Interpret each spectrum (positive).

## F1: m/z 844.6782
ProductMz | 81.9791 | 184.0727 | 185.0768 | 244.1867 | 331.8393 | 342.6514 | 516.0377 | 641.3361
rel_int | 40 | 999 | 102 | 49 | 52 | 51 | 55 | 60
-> PC 40:1, C48H94NO8P, [M+H]+; phosphatidylcholine by its class-specific fragments. Only the total of carbons and double bonds is known.
Fragment ions: 184.0727: C5H15NO4P+

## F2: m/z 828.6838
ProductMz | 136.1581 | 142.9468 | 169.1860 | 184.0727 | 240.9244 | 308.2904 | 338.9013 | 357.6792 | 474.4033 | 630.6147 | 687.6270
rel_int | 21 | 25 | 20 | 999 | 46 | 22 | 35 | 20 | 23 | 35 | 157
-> [M+H]+ of PC O-40:2, C48H94NO7P (rule-based lipid annotation). Only the total of carbons and double bonds is known.
Fragment ions: 184.0727: C5H15NO4P+; 687.6270: C45H83O4+

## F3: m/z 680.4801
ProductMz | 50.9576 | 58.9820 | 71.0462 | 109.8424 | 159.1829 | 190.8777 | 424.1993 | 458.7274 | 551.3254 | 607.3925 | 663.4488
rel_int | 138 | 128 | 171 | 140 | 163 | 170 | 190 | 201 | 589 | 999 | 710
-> Unknown.

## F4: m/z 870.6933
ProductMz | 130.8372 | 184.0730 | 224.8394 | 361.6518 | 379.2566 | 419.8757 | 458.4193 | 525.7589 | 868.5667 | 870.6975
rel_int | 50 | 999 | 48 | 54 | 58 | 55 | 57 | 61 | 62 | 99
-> PC 42:2, C50H96NO8P, [M+H]+; phosphatidylcholine by its class-specific fragments.
Fragment ions: 184.0730: C5H15NO4P+; 458.4193: C27H56NO4+; 870.6975: precursor

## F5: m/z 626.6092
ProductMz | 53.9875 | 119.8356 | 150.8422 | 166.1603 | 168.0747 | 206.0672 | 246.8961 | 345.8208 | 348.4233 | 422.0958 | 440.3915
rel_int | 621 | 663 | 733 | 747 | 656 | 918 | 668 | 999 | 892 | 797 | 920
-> No confident match or formula.

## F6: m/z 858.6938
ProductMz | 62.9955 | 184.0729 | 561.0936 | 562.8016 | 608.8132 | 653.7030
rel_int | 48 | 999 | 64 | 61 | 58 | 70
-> phosphatidylcholine; PC 41:1; C49H96NO8P; [M+H]+.
Fragment ions: 184.0729: C5H15NO4P+

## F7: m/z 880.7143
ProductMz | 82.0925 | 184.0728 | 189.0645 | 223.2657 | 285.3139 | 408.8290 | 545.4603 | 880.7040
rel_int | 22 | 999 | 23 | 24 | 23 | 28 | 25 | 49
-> Level 3: PC O-44:4 | C52H98NO7P | [M+H]+. Only the total of carbons and double bonds is known.
Fragment ions: 184.0728: C5H15NO4P+; 880.7040: precursor

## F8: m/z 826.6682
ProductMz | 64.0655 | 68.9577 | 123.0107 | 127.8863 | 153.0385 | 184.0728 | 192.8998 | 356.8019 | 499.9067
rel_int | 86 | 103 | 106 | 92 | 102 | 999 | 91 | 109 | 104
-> Lipid: PC O-40:3 (C48H92NO7P, [M+H]+).
Fragment ions: 184.0728: C5H15NO4P+

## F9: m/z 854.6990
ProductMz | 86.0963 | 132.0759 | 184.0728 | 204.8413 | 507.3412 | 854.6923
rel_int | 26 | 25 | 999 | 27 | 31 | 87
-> Level 3: PC O-42:3 | C50H96NO7P | [M+H]+. Sum composition; the individual chains are not resolved.
Fragment ions: 184.0728: C5H15NO4P+; 854.6923: precursor

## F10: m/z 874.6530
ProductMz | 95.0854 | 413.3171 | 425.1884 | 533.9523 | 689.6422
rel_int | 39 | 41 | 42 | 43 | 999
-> PS 42:1, C48H92NO10P, [M+H]+; phosphatidylserine by its class-specific fragments.
Fragment ions: 689.6422: C45H85O4+

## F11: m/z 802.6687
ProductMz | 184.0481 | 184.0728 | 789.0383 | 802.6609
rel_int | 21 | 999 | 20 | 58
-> ether phosphatidylcholine; PC O-38:1; C46H92NO7P; [M+H]+.
Fragment ions: 184.0728: C5H15NO4P+; 802.6609: precursor

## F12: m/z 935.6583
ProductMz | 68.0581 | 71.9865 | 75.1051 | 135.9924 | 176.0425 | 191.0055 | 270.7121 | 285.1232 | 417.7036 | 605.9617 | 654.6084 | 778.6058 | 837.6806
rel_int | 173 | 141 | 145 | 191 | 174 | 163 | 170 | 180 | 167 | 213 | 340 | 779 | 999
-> Unassigned.

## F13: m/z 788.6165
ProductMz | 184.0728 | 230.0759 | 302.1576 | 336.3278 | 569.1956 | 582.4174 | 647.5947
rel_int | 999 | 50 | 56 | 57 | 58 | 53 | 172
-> Composition C44H87NO8P+; not identified further.
Fragment ions: 184.0728: C5H15NO4P+; 647.5947: C42H79O4+

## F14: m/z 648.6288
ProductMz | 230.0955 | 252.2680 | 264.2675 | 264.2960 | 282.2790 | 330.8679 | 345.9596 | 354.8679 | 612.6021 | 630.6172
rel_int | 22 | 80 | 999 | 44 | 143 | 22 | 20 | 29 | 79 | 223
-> Fragments are those of a ceramide. Mass fits Cer 18:1;O2/24:1, C42H81NO3, as [M+H]+.
Fragment ions: 252.2680: C17H34N+; 264.2675: C18H34N+; 282.2790: C18H36NO+; 630.6172: C42H80NO2+ loss of H2O

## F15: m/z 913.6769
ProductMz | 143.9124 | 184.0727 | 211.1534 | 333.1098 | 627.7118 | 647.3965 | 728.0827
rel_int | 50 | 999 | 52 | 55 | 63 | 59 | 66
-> Not annotated.

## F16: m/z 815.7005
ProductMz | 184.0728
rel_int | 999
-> sphingomyelin; SM 42:1;O2; C47H95N2O6P; [M+H]+. Sum composition; the individual chains are not resolved.
Fragment ions: 184.0728: C5H15NO4P+

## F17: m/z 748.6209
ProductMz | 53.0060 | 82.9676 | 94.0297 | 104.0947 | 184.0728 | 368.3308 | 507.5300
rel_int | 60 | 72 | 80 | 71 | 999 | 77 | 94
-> [M+H]+ of PC O-34:0, C42H86NO7P (rule-based lipid annotation). Only the total of carbons and double bonds is known.
Fragment ions: 184.0728: C5H15NO4P+; 368.3308: C26H42N+

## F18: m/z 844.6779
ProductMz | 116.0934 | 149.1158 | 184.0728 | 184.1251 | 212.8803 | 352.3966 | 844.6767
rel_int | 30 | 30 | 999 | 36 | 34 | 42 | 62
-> Fragments are those of a phosphatidylcholine. Mass fits PC 40:1, C48H94NO8P, as [M+H]+. Only the total of carbons and double bonds is known.
Fragment ions: 184.0728: C5H15NO4P+; 844.6767: precursor

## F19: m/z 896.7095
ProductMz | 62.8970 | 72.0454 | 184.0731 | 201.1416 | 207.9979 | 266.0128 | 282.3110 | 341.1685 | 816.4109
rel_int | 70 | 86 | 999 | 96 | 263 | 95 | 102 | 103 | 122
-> Lipid: PC 44:3 (C52H98NO8P, [M+H]+).
Fragment ions: 184.0731: C5H15NO4P+

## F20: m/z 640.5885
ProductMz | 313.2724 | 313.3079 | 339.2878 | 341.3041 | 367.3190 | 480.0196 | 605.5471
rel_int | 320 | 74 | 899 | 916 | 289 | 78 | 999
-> [M+NH4]+ of DG 36:1, C39H74O5 (rule-based lipid annotation).
Fragment ions: 313.2724: C19H37O3+; 313.3079: C20H41O2+; 339.2878: C21H39O3+; 341.3041: C21H41O3+; 367.3190: C23H43O3+; 605.5471: C39H73O4+ loss of H2O + NH3

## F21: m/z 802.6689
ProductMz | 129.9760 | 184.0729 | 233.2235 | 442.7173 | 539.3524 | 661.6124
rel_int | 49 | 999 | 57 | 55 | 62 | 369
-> ether phosphatidylcholine; PC O-38:1; C46H92NO7P; [M+H]+.
Fragment ions: 184.0729: C5H15NO4P+; 661.6124: C43H81O4+

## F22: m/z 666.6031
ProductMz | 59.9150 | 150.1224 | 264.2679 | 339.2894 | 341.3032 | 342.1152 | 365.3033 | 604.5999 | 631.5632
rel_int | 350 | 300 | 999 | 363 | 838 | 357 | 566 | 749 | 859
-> Composition C41H80NO5+; not identified further. Likely class: Glycerolipids.
Fragment ions: 264.2679: C18H34N+; 339.2894: C21H39O3+; 341.3032: C21H41O3+; 365.3033: C23H41O3+; 604.5999: C40H78NO2+ loss of CH2O3; 631.5632: C41H75O4+ loss of H2O + NH3

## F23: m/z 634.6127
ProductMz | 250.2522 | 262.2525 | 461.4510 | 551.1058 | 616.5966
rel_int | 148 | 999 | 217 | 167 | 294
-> C41H80NO3+; most likely C41H79NO3 as [M+H]+. No structure assigned.
Fragment ions: 250.2522: C17H32N+; 262.2525: C18H32N+

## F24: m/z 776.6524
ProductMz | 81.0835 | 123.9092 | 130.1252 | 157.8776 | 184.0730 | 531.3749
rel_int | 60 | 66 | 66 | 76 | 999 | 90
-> Lipid: PC O-36:0 (C44H90NO7P, [M+H]+). Sum composition; the individual chains are not resolved.
Fragment ions: 184.0730: C5H15NO4P+

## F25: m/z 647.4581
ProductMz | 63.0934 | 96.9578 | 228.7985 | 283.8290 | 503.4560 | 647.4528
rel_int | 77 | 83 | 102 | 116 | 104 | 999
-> Unassigned.

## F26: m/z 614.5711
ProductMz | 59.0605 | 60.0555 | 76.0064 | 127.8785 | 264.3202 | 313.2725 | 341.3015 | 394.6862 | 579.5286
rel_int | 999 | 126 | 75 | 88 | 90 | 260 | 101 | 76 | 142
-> DG 16:0_18:0, C37H72O5, [M+NH4]+; diacylglycerol by its class-specific fragments.
Fragment ions: 313.2725: C19H37O3+

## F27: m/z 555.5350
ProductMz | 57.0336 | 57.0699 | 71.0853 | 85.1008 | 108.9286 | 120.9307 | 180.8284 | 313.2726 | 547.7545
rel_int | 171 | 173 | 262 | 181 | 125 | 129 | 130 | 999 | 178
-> Composition C35H71O4+; not identified further. Likely class: Glycerolipids.
Fragment ions: 57.0336: C3H5O+; 57.0699: C4H9+; 71.0853: C5H11+; 85.1008: C6H13+; 313.2726: C19H37O3+

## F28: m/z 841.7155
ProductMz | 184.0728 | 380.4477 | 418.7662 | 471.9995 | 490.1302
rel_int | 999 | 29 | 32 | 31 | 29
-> Fragments are those of a sphingomyelin. Mass fits SM 44:2;O2, C49H97N2O6P, as [M+H]+.
Fragment ions: 184.0728: C5H15NO4P+

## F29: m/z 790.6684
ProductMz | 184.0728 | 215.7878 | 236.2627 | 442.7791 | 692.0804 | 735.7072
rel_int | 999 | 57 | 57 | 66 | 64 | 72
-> [M+H]+ of PC O-37:0, C45H92NO7P (rule-based lipid annotation).
Fragment ions: 184.0728: C5H15NO4P+

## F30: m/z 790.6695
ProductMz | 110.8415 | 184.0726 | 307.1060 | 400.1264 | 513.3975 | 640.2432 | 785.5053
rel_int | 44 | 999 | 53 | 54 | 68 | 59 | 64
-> Lipid: PC O-37:0 (C45H92NO7P, [M+H]+).
Fragment ions: 184.0726: C5H15NO4P+

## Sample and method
Species: Homo sapiens
Acquired on: Thermo Q Exactive Orbitrap
This injection: extract: butanol-methanol 1:1; material: prostate cancer cells; genotype: THEM6 overexpression; strain: CWR22res; chromatography: Reversed phase; Acquity CSH C18 (100 x 2.1mm, 1.7um); condition: CWR22res_T6_OE
Project: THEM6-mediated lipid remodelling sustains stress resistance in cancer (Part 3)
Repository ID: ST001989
